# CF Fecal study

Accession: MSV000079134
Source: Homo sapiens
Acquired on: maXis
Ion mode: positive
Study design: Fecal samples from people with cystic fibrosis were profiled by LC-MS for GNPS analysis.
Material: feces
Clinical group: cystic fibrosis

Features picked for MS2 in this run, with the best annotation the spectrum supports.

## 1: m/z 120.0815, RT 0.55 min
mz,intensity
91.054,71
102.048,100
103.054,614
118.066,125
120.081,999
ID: Composition C8H10N+; not identified further. (p = 1.00).
Peak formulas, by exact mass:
  120.081 C8H10N+ precursor
  103.054 C8H7+ loss of NH3
  102.048 C8H6+•
  91.054 C7H7+ loss of CH3N

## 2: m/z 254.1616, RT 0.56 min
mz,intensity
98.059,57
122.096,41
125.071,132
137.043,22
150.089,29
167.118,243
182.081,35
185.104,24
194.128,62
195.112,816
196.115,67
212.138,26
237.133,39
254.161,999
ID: Composition C11H20N5O2+; not identified further. Likely class: Carboxylic acids and derivatives. (p = 1.00).
Peak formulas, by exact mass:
  254.161 C11H20N5O2+ precursor
  237.133 C11H17N4O2+ loss of NH3
  195.112 C10H15N2O2+ loss of CH5N3
  194.128 C10H16N3O+ loss of CH4N2O
  167.118 C9H15N2O+ loss of C2H5N3O
  125.071 C6H9N2O+
  122.096 C8H12N+

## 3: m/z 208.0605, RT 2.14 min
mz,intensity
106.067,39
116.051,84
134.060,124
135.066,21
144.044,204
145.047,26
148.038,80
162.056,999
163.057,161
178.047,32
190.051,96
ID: Likely formula C10H9NO4 ([M+H]+, ion C10H10NO4+). Likely class: Indoles and derivatives. (p = 0.99).
Chance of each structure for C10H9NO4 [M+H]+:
  2-(7-hydroxy-2-oxo-1,3-dihydroindol-3-yl)acetic acid, O=C(O)CC1C(=O)Nc2c(O)cccc21: 14%
  2-(6-hydroxy-2-oxo-1,3-dihydroindol-3-yl)acetic acid, O=C(O)CC1C(=O)Nc2cc(O)ccc21: 5%
  2-(5-hydroxy-2-oxo-1,3-dihydroindol-3-yl)acetic acid, O=C(O)CC1C(=O)Nc2ccc(O)cc21 (in silico): 3%
  other: 78%
Peak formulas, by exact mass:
  190.051 C10H8NO3+ loss of H2O
  162.056 C9H8NO2+ loss of CH2O2
  144.044 C9H6NO+ loss of CH2O2 + H2O
  134.060 C8H8NO+ loss of C2H2O3
  116.051 C8H6N+ loss of C2H4O4

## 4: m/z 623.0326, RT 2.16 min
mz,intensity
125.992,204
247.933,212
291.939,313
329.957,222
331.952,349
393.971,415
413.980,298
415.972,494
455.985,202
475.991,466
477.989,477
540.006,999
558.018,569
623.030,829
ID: Unknown.

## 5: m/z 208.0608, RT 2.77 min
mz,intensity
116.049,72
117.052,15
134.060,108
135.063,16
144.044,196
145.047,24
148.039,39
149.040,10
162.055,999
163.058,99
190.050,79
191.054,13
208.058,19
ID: Likely formula C10H9NO4 ([M+H]+, ion C10H10NO4+). Likely class: Indoles and derivatives. (p = 0.99).
Chance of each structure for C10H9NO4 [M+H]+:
  2-(7-hydroxy-2-oxo-1,3-dihydroindol-3-yl)acetic acid, O=C(O)CC1C(=O)Nc2c(O)cccc21: 14%
  2-(6-hydroxy-2-oxo-1,3-dihydroindol-3-yl)acetic acid, O=C(O)CC1C(=O)Nc2cc(O)ccc21: 5%
  2-(5-hydroxy-2-oxo-1,3-dihydroindol-3-yl)acetic acid, O=C(O)CC1C(=O)Nc2ccc(O)cc21 (in silico): 3%
  other: 78%
Peak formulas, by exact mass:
  208.058 C10H10NO4+ precursor
  190.050 C10H8NO3+ loss of H2O
  162.055 C9H8NO2+ loss of CH2O2
  144.044 C9H6NO+ loss of CH2O2 + H2O
  134.060 C8H8NO+ loss of C2H2O3
  116.049 C8H6N+ loss of C2H4O4

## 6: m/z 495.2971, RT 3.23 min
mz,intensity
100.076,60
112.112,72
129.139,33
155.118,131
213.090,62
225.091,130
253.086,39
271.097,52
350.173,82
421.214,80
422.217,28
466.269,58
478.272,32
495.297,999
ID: Likely formula C28H38N4O4 ([M+H]+, ion C28H39N4O4+). (p = 0.94).
Chance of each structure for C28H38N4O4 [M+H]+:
  O=C1CC2NCCCNCCCCN(CCCN1)C(=O)CCc1ccc(O)c(c1)Oc1ccc2cc1 (in silico): 8%
  O=C1CC2NCCCNCCCCN(CCCN1)C(=O)C(Cc1ccc(O)cc1)c1cc2ccc1O (in silico): 3%
  other: 89%
Peak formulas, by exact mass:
  495.297 C28H39N4O4+ precursor
  478.272 C28H36N3O4+ loss of NH3
  466.269 C27H36N3O4+ loss of CH3N
  421.214 C25H29N2O4+ loss of C3H10N2
  350.173 C22H24NO3+
  253.086 C16H13O3+
  225.091 C15H13O2+
  213.090 C14H13O2+
  155.118 C8H15N2O+
  129.139 C7H17N2+
  112.112 C7H14N+
  100.076 C5H10NO+

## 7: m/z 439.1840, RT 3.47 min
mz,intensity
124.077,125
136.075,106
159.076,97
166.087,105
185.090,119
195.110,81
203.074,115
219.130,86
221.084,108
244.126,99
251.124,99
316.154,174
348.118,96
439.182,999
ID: Likely formula C22H28N2O6 ([M+Na]+, ion C22H28N2NaO6+). Another ion of the same compound would help confirm this. (p = 0.90).
Peak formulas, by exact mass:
  439.182 C22H28N2NaO6+ precursor
  244.126 C19H16+•
  221.084 C15H11NO+•
  203.074 C15H9N+•
  195.110 C8H16N2NaO2+
  185.090 C6H14N2NaO3+
  166.087 C9H12NO2+
  159.076 C6H11N2O3+
  136.075 C8H10NO+
  124.077 C7H10NO+

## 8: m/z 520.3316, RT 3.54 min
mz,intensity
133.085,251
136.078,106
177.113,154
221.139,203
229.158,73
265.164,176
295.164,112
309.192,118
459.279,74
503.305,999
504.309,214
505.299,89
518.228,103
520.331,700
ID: Composition C22H50NO12+; not identified further. Another ion of the same compound would help confirm this. (p = 0.92).
Peak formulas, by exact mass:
  520.331 C22H50NO12+ precursor
  503.305 C22H47O12+ loss of NH3
  459.279 C20H43O11+ loss of C2H7NO
  265.164 C12H25O6+
  229.158 C16H21O+
  221.139 C10H21O5+
  177.113 C8H17O4+
  133.085 C6H13O3+

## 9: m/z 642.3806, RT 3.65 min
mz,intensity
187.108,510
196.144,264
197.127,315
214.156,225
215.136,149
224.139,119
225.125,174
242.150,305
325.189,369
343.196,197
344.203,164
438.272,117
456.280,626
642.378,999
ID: Likely formula C29H51N7O9 ([M+H]+, ion C29H52N7O9+). (p = 0.91).
Peak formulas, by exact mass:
  642.378 C29H52N7O9+ precursor
  242.150 C11H20N3O3+
  225.125 C11H17N2O3+
  224.139 C11H18N3O2+
  197.127 C10H17N2O2+
  196.144 C10H18N3O+
  187.108 C8H15N2O3+

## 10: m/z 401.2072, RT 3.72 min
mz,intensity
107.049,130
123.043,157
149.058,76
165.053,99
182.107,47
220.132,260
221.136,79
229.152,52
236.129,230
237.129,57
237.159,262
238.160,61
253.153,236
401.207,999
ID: Likely formula C22H28N2O5 ([M+H]+, ion C22H29N2O5+). Likely class: Phenols. (p = 0.95).
Chance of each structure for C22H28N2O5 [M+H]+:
  O=C(CCc1ccc(O)cc1)NCCCCNC(=O)CCc1ccc(O)c(O)c1 (in silico): 22%
  other: 78%
Peak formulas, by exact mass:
  401.207 C22H29N2O5+ precursor
  253.153 C13H21N2O3+
  237.159 C13H21N2O2+
  236.129 C13H18NO3+
  220.132 C13H18NO2+
  165.053 C9H9O3+
  123.043 C7H7O2+
  107.049 C7H7O+

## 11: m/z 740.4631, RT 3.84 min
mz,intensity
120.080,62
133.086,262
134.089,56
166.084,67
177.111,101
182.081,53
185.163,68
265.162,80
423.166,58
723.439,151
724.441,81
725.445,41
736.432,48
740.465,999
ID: Composition C32H70NO17+; not identified further. (p = 0.99).
Peak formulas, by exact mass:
  740.465 C32H70NO17+ precursor
  723.439 C32H67O17+ loss of NH3
  182.081 C9H12NO3+
  177.111 C8H17O4+
  133.086 C6H13O3+

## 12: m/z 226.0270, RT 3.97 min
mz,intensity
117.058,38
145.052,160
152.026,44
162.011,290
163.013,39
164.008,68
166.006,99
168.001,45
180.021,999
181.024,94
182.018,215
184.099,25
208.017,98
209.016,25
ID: Likely formula C10H8ClNO3 ([M+H]+, ion C10H9ClNO3+). Likely class: Indoles and derivatives. (p = 0.99).
Peak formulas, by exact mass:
  208.017 C10H7ClNO2+ loss of H2O
  180.021 C9H7ClNO+ loss of CH2O2
  166.006 C8H5ClNO+ loss of C2H4O2
  162.011 C9H5ClN+ loss of CH2O2 + H2O
  152.026 C8H7ClN+ loss of C2H2O3
  145.052 C9H7NO+•

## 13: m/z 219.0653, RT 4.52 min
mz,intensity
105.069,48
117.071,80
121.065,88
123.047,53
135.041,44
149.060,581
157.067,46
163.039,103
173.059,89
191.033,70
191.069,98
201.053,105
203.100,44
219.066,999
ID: Likely formula C12H10O4 ([M+H]+, ion C12H11O4+). (p = 0.94).
Chance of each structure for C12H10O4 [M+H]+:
  O=c1oc2cc(O)cc(O)c2c2c1CCC2: 25%
  4-ethyl-7-hydroxy-2-oxochromene-8-carbaldehyde, CCc1cc(=O)oc2c(C=O)c(O)ccc12: 4%
  other: 71%
Peak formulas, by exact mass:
  219.066 C12H11O4+ precursor
  201.053 C12H9O3+ loss of H2O
  191.069 C11H11O3+ loss of CO
  191.033 C10H7O4+ loss of C2H4
  173.059 C11H9O2+ loss of CH2O2
  163.039 C9H7O3+ loss of C3H4O
  149.060 C9H9O2+ loss of C3H2O2
  121.065 C8H9O+ loss of C4H2O3
  117.071 C9H9+
  105.069 C8H9+

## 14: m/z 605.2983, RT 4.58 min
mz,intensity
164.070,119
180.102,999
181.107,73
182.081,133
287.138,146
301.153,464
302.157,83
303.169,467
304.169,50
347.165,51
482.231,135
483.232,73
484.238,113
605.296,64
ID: Likely formula C33H40N4O7 ([M+H]+, ion C33H41N4O7+). Likely class: Tetrapyrroles and derivatives. (p = 0.92).
Peak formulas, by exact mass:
  605.296 C33H41N4O7+ precursor
  484.238 C30H32N2O4+•
  347.165 C23H23O3+
  304.169 C21H22NO+
  303.169 C17H23N2O3+
  301.153 C17H21N2O3+
  287.138 C16H19N2O3+
  182.081 C9H12NO3+
  180.102 C10H14NO2+

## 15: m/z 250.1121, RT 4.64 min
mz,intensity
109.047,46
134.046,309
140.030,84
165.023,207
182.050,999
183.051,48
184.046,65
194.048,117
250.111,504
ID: Likely formula C11H15N5S ([M+H]+, ion C11H16N5S+). Likely class: Imidazopyrimidines. (p = 0.98).
Chance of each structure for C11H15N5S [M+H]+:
  N-(3-methylbut-2-enyl)-2-methylsulfanyl-7H-purin-6-amine, CSc1nc(NCC=C(C)C)c2[nH]cnc2n1: 34%
  other: 66%
Peak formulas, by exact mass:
  250.111 C11H16N5S+ precursor
  194.048 C7H8N5S+ loss of C4H8
  182.050 C6H8N5S+ loss of C5H8
  165.023 C6H5N4S+ loss of C5H11N
  134.046 C5H4N5+

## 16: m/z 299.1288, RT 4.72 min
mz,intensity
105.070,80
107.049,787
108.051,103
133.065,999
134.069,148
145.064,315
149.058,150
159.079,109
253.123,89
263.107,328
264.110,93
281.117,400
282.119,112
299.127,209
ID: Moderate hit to Enterolactone, O=C1OCC(Cc2cccc(O)c2)C1Cc1cccc(O)c1; C18H18O4 as [M+H]+. The formula is firmer than the structure. Class: Lignans, neolignans and related compounds / Furanoid lignans.
Peak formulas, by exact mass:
  299.127 C18H19O4+ precursor
  281.117 C18H17O3+ loss of H2O
  263.107 C18H15O2+ loss of 2 H2O
  253.123 C17H17O2+ loss of CH2O2
  145.064 C10H9O+
  133.065 C9H9O+
  107.049 C7H7O+
  105.070 C8H9+

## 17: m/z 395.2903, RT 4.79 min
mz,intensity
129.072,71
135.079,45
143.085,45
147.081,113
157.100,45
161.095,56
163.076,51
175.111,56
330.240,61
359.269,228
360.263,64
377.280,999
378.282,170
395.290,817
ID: Tentative composition C22H39N2O4+. Another ion of the same compound would help confirm this. (p = 0.75).
Peak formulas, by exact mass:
  395.290 C22H39N2O4+ precursor
  377.280 C22H37N2O3+ loss of H2O
  359.269 C22H35N2O2+ loss of 2 H2O
  175.111 C12H15O+
  163.076 C10H11O2+
  161.095 C11H13O+
  157.100 C12H13+
  147.081 C10H11O+
  143.085 C11H11+
  135.079 C9H11O+

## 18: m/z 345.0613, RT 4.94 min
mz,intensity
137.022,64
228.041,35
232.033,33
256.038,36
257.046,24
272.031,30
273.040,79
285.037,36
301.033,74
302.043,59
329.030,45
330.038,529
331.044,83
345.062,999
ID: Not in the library, but it fragments like Azaleatin (COc1cc(O)cc2oc(-c3ccc(O)c(O)c3)c(O)c(=O)c12) offset by +27.9949 = +CO. So [M+H]+ of C17H12O8. Treat the relationship as a lead only.
Peak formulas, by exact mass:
  345.062 C17H13O8+ precursor
  330.038 C16H10O8+•
  329.030 C16H9O8+ loss of CH4
  302.043 C15H10O7+•
  301.033 C15H9O7+ loss of C2H4O
  285.037 C15H9O6+ loss of C2H4O2
  273.040 C14H9O6+ loss of C3H4O2
  257.046 C14H9O5+ loss of C3H4O3
  137.022 C7H5O3+

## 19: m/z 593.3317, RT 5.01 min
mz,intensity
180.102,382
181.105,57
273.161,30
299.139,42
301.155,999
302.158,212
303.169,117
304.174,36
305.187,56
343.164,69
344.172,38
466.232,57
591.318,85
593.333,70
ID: Likely formula C33H44N4O6 ([M+H]+, ion C33H45N4O6+). Likely class: Tetrapyrroles and derivatives. (p = 0.96).
Chance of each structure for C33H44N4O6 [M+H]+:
  Urobilinogen, CCC1=C(C)C(Cc2[nH]c(Cc3[nH]c(CC4NC(=O)C(C)=C4CC)c(C)c3CCC(=O)O)c(CCC(=O)O)c2C)NC1=O: 45%
  other: 55%
Peak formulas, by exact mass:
  593.333 C33H45N4O6+ precursor
  466.232 C26H32N3O5+
  343.164 C19H23N2O4+
  305.187 C17H25N2O3+
  303.169 C17H23N2O3+
  301.155 C17H21N2O3+
  299.139 C17H19N2O3+
  180.102 C10H14NO2+

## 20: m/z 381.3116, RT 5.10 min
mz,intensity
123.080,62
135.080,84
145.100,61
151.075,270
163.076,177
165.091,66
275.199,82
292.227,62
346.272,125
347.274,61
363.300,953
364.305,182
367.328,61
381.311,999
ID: Tentative composition C22H41N2O3+. (p = 0.55).
Peak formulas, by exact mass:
  381.311 C22H41N2O3+ precursor
  363.300 C22H39N2O2+ loss of H2O
  346.272 C22H36NO2+ loss of H2O + NH3
  292.227 C18H30NO2+ loss of C4H11NO
  165.091 C10H13O2+
  163.076 C10H11O2+
  151.075 C9H11O2+
  135.080 C9H11O+
  123.080 C8H11O+

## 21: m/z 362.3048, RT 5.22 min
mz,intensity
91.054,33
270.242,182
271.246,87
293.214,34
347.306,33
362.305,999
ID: Likely formula C23H40NO2 ([M]+, ion C23H40NO2+). (p = 0.95).
Chance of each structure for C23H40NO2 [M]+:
  C[N+](C)(CCCCCCCCCCCCCC(=O)O)Cc1ccccc1: 45%
  Benzyl-(1-ethoxycarbonyl-undecyl)-dimethyl-ammonium, CCCCCCCCCCC(C(=O)OCC)[N+](C)(C)Cc1ccccc1: 9%
  other: 46%
Peak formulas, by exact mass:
  362.305 C23H40NO2+ precursor
  270.242 C16H32NO2+ loss of C7H8
  91.054 C7H7+

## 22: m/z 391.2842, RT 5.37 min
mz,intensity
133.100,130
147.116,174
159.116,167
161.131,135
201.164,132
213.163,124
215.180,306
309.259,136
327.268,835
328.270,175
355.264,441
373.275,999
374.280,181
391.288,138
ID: C24H38O4, [M+H]+: 12-Ketolithocholic acid or an isomer (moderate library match). CC(CCC(=O)O)C1CCC2C3CCC4CC(O)CCC4(C)C3CC(=O)C12C. Belongs to Steroids and steroid derivatives.
Peak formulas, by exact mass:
  391.288 C24H39O4+ precursor
  373.275 C24H37O3+ loss of H2O
  355.264 C24H35O2+ loss of 2 H2O
  327.268 C23H35O+ loss of CH2O2 + H2O
  309.259 C23H33+ loss of CH6O4
  215.180 C16H23+
  213.163 C16H21+
  201.164 C15H21+
  159.116 C12H15+
  147.116 C11H15+

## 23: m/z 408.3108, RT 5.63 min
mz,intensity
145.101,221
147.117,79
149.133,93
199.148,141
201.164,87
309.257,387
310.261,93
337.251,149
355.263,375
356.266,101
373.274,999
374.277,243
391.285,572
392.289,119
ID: Composition C24H42NO4+; not identified further. Likely class: Steroids and steroid derivatives. (p = 1.00).
Peak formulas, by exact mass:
  391.285 C24H39O4+ loss of NH3
  373.274 C24H37O3+ loss of H2O + NH3
  355.263 C24H35O2+ loss of 2 H2O + NH3
  337.251 C24H33O+ loss of H9NO3
  309.257 C23H33+ loss of CH9NO4
  201.164 C15H21+
  199.148 C15H19+
  149.133 C11H17+
  147.117 C11H15+
  145.101 C11H13+

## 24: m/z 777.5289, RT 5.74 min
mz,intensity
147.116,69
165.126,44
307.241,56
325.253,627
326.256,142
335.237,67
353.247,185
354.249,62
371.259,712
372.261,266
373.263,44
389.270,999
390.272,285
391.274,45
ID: Composition C48H73O8+; not identified further. Likely class: Steroids and steroid derivatives. (p = 1.00).
Peak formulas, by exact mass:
  389.270 C24H37O4+
  371.259 C24H35O3+
  353.247 C24H33O2+
  335.237 C24H31O+
  325.253 C23H33O+
  307.241 C23H31+
  147.116 C11H15+

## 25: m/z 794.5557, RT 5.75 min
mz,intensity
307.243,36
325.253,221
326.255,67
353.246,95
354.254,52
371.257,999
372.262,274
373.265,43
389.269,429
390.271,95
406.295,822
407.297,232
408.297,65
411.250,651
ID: Likely formula C24H36O4 ([2M+NH4]+, ion C48H76NO8+). Likely class: Steroids and steroid derivatives. Another ion of the same compound would help confirm this. (p = 0.91).
Peak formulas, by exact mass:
  411.250 C26H35O4+
  408.297 C20H42NO7+
  406.295 C24H40NO4+
  389.269 C24H37O4+
  371.257 C24H35O3+
  353.246 C24H33O2+
  325.253 C23H33O+

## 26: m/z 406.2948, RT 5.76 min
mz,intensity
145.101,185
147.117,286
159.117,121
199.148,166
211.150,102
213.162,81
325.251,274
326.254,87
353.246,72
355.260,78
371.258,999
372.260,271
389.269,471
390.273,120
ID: Composition C24H40NO4+; not identified further. Likely class: Steroids and steroid derivatives. (p = 1.00) May be an in-source fragment of 25.
Peak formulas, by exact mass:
  389.269 C24H37O4+ loss of NH3
  371.258 C24H35O3+ loss of H2O + NH3
  353.246 C24H33O2+ loss of 2 H2O + NH3
  325.251 C23H33O+ loss of CH7NO3
  213.162 C16H21+
  199.148 C15H19+
  159.117 C12H15+
  147.117 C11H15+
  145.101 C11H13+

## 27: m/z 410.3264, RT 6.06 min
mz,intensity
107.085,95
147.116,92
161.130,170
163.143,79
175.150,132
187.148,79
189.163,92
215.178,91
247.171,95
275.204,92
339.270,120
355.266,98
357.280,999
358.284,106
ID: Composition C24H44NO4+; not identified further. Likely class: Steroids and steroid derivatives. (p = 0.99).
Peak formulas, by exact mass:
  357.280 C24H37O2+ loss of 2 H2O + NH3
  339.270 C24H35O+ loss of H9NO3
  215.178 C16H23+
  189.163 C14H21+
  187.148 C14H19+
  147.116 C11H15+
  107.085 C8H11+

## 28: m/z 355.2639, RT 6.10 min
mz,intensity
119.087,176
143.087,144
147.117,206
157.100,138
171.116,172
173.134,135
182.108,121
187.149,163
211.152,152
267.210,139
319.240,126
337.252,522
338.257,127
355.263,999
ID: Composition C24H35O2+; not identified further. Likely class: Steroids and steroid derivatives. (p = 0.99).
Peak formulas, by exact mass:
  355.263 C24H35O2+ precursor
  337.252 C24H33O+ loss of H2O
  319.240 C24H31+ loss of 2 H2O
  267.210 C20H27+ loss of C4H8O2
  187.149 C14H19+
  182.108 C14H14+•
  173.134 C13H17+
  171.116 C13H15+
  157.100 C12H13+
  147.117 C11H15+
  143.087 C11H11+
  119.087 C9H11+

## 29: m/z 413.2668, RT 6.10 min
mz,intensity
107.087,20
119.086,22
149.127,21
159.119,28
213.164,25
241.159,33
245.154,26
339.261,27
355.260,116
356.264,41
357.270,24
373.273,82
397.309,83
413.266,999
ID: Likely formula C24H38O4 ([M+Na]+, ion C24H38NaO4+). Likely class: Steroids and steroid derivatives. (p = 0.90).
Chance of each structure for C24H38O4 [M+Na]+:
  3a,7k-chenodeoxy-cholic-acid, CC(CCC(=O)O)C1CCC2C3C(=O)CC4CC(O)CCC4(C)C3CCC12C: 28%
  12alpha-hydroxy-3-oxo-5beta-cholan-24-oate, CC(CCC(=O)O)C1CCC2C3CCC4CC(=O)CCC4(C)C3CC(O)C12C: 9%
  7alpha-hydroxy-3-oxo-5beta-cholan-24-oate, CC(CCC(=O)O)C1CCC2C3C(O)CC4CC(=O)CCC4(C)C3CCC12C: 7%
  12-Ketolithocholic acid, CC(CCC(=O)O)C1CCC2C3CCC4CC(O)CCC4(C)C3CC(=O)C12C: 6%
  other: 50%
Peak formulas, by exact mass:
  355.260 C22H36NaO2+ loss of C2H2O2
  245.154 C16H21O2+
  241.159 C17H21O+
  213.164 C16H21+
  119.086 C9H11+

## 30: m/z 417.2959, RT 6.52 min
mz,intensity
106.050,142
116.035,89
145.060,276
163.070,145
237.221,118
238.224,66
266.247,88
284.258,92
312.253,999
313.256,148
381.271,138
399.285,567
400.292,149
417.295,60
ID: Likely formula C21H40N2O6 ([M+H]+, ion C21H41N2O6+). Likely class: Carboxylic acids and derivatives. (p = 0.99).
Chance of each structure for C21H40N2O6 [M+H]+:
  CCCCCCCCCCCCCC(O)CC(=O)NCC(=O)NC(CO)C(=O)O (in silico): 20%
  CC(C)CCCCCCCCCCC(O)CC(=O)NCC(=O)NC(CO)C(=O)O (in silico): 4%
  other: 76%
Peak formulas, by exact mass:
  417.295 C21H41N2O6+ precursor
  399.285 C21H39N2O5+ loss of H2O
  312.253 C18H34NO3+
  284.258 C17H34NO2+
  266.247 C17H32NO+
  237.221 C16H29O+
  163.070 C5H11N2O4+
  145.060 C5H9N2O3+
  116.035 C4H6NO3+
  106.050 C3H8NO3+

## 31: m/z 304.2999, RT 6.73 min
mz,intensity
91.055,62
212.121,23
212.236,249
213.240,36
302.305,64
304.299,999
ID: Composition C21H38N+; not identified further. Likely class: Benzene and substituted derivatives. (p = 1.00).
Peak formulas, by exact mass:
  304.299 C21H38N+ precursor
  212.236 C14H30N+ loss of C7H8
  91.055 C7H7+

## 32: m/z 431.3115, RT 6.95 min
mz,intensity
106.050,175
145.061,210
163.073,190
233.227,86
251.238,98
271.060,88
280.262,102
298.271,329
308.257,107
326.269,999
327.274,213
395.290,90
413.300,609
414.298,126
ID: Likely formula C22H42N2O6 ([M+H]+, ion C22H43N2O6+). Likely class: Carboxylic acids and derivatives. (p = 0.98).
Chance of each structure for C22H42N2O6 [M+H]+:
  N-3-hydroxy-13-methyl-hexadecanoyl glycyl-serine, CC(C)CCCCCCCCCCCC(O)CC(=O)NCC(=O)NC(CO)C(=O)O: 46%
  CCCCCCCCCCCCCCC(O)CC(=O)NCC(=O)NC(CO)C(=O)O (in silico): 4%
  other: 50%
Peak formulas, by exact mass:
  413.300 C22H41N2O5+ loss of H2O
  395.290 C22H39N2O4+ loss of 2 H2O
  326.269 C19H36NO3+
  308.257 C19H34NO2+
  280.262 C18H34NO+
  251.238 C17H31O+
  233.227 C17H29+
  163.073 C5H11N2O4+
  145.061 C5H9N2O3+
  106.050 C3H8NO3+

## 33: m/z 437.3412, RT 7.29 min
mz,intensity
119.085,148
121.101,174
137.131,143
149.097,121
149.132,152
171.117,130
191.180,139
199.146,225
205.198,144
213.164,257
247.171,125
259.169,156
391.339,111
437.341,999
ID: Composition C30H45O2+; not identified further. (p = 0.99).
Peak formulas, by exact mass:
  437.341 C30H45O2+ precursor
  259.169 C17H23O2+
  247.171 C16H23O2+
  213.164 C16H21+
  191.180 C14H23+
  171.117 C13H15+
  149.132 C11H17+
  149.097 C10H13O+
  137.131 C10H17+
  121.101 C9H13+
  119.085 C9H11+
